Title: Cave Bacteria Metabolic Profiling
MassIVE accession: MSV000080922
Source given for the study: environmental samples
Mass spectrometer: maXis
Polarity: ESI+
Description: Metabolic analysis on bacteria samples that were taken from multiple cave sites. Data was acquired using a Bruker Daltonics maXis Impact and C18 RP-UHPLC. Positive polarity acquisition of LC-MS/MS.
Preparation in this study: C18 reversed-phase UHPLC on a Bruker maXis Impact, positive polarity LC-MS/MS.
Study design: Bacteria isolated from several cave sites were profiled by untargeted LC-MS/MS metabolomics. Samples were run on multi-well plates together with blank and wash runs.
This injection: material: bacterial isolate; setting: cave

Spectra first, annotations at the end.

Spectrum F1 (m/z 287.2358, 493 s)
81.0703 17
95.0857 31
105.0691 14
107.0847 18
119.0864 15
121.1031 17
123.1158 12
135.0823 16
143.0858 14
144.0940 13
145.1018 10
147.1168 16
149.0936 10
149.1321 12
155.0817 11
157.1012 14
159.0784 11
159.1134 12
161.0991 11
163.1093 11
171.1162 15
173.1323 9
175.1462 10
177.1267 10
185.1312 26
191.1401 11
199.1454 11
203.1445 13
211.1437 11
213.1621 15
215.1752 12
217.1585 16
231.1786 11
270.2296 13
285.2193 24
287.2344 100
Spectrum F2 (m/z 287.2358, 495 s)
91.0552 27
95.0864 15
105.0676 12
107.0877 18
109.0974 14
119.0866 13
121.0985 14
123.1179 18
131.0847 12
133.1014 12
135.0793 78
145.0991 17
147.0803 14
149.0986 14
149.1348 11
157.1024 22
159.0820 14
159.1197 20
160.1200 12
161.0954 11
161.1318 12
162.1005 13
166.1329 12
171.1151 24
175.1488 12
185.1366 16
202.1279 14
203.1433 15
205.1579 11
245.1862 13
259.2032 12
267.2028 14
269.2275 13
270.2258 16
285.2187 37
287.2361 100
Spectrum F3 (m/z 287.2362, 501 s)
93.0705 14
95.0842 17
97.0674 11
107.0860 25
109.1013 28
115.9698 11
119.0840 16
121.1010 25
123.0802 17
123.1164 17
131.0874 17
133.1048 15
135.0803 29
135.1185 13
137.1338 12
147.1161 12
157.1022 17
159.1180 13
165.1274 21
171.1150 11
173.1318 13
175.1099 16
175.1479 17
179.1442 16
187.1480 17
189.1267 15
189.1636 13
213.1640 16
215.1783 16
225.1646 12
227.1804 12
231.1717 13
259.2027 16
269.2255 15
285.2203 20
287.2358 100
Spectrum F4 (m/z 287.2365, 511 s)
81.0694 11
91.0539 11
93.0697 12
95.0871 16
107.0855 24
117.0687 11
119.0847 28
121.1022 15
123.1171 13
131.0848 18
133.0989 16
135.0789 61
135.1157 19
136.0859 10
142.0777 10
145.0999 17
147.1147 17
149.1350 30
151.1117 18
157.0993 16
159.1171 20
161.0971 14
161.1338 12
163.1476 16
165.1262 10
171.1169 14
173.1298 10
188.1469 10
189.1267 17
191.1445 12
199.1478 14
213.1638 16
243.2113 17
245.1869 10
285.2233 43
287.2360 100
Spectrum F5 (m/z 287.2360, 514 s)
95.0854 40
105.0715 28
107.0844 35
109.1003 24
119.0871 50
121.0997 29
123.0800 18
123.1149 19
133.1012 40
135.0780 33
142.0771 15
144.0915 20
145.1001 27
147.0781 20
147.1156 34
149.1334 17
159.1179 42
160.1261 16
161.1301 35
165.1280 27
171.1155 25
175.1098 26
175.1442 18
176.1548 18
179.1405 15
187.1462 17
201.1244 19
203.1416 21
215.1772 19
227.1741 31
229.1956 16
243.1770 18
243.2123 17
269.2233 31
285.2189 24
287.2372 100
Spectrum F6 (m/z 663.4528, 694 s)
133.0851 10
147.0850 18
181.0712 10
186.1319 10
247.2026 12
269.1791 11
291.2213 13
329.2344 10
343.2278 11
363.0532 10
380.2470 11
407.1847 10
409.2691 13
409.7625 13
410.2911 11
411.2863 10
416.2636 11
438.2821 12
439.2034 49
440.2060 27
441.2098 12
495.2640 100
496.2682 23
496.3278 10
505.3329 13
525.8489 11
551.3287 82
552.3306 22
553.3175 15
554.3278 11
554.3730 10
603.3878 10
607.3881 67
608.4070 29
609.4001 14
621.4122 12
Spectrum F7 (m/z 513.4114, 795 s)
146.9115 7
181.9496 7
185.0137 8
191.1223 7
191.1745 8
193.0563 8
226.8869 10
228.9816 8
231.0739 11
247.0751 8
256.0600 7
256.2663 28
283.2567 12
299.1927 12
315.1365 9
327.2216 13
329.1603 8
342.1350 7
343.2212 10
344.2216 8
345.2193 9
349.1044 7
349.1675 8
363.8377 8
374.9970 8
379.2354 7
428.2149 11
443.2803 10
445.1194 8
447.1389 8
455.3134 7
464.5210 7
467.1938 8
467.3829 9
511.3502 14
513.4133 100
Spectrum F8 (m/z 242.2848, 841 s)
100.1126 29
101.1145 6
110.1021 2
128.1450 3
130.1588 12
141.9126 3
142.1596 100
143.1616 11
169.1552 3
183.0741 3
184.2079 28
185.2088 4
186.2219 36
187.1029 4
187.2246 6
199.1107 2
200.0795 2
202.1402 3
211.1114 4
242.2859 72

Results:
F1 (287.2358): Fragments: 185.1312 C14H17+, 107.0847 C8H11+, 95.0857 C7H11+. Composition C20H31O+; not identified further.
F2 (287.2358): Assigned ions: 171.1151 C13H15+, 157.1024 C12H13+, 135.0793 C9H11O+, 91.0552 C7H7+. Composition C20H31O+; not identified further.
F3 (287.2362): Fragment formulas: 135.0803 C9H11O+, 109.1013 C8H13+. Likely formula C20H30O ([M+H]+, ion C20H31O+).
F4 (287.2365): Composition C20H31O+; not identified further.
Possible structures for C20H30O [M+H]+ (probability): CC(=O)C1=C2CC(C)=CC3C(C(C)C)CCC3(C)C2CC1 (0.08); CC1=CCC2C(C(C)C)CC(=O)C2(C)C=C2C(C)CCC12 (0.05); other (0.87)
F5 (287.2360): Fragment formulas: 159.1179 C12H15+, 147.1156 C11H15+, 133.1012 C10H13+, 119.0871 C9H11+, 107.0844 C8H11+, 95.0854 C7H11+. Composition C20H31O+; not identified further.
F6 (663.4528): Main product ions: 551.3287 C34H48O4P+, 495.2640 C30H40O4P+. Composition C42H64O4P+; not identified further. Class: Organic phosphoric acids and derivatives.
Possible structures for C42H63O4P [M+H]+ (probability): Tris(2,4-di-tert-butylphenyl)phosphate, CC(C)(C)c1ccc(OP(=O)(Oc2ccc(C(C)(C)C)cc2C(C)(C)C)Oc2ccc(C(C)(C)C)cc2C(C)(C)C)c(C(C)(C)C)c1 (0.40); tris(2,6-ditert-butylphenyl) phosphate, CC(C)(C)c1cccc(C(C)(C)C)c1OP(=O)(Oc1c(C(C)(C)C)cccc1C(C)(C)C)Oc1c(C(C)(C)C)cccc1C(C)(C)C (0.06); tris(2,5-ditert-butylphenyl) phosphate, CC(C)(C)c1ccc(C(C)(C)C)c(OP(=O)(Oc2cc(C(C)(C)C)ccc2C(C)(C)C)Oc2cc(C(C)(C)C)ccc2C(C)(C)C)c1 (0.04); other (0.50)
F7 (513.4114): Unassigned.
F8 (242.2848): [M]+ of C16H36N: Tetrabutylammonium, CCCC[N+](CCCC)(CCCC)CCCC. Class: Organonitrogen compounds.
Possible structures for C16H36N [M]+ (probability): Tetrabutylammonium, CCCC[N+](CCCC)(CCCC)CCCC (0.94); other (0.06)
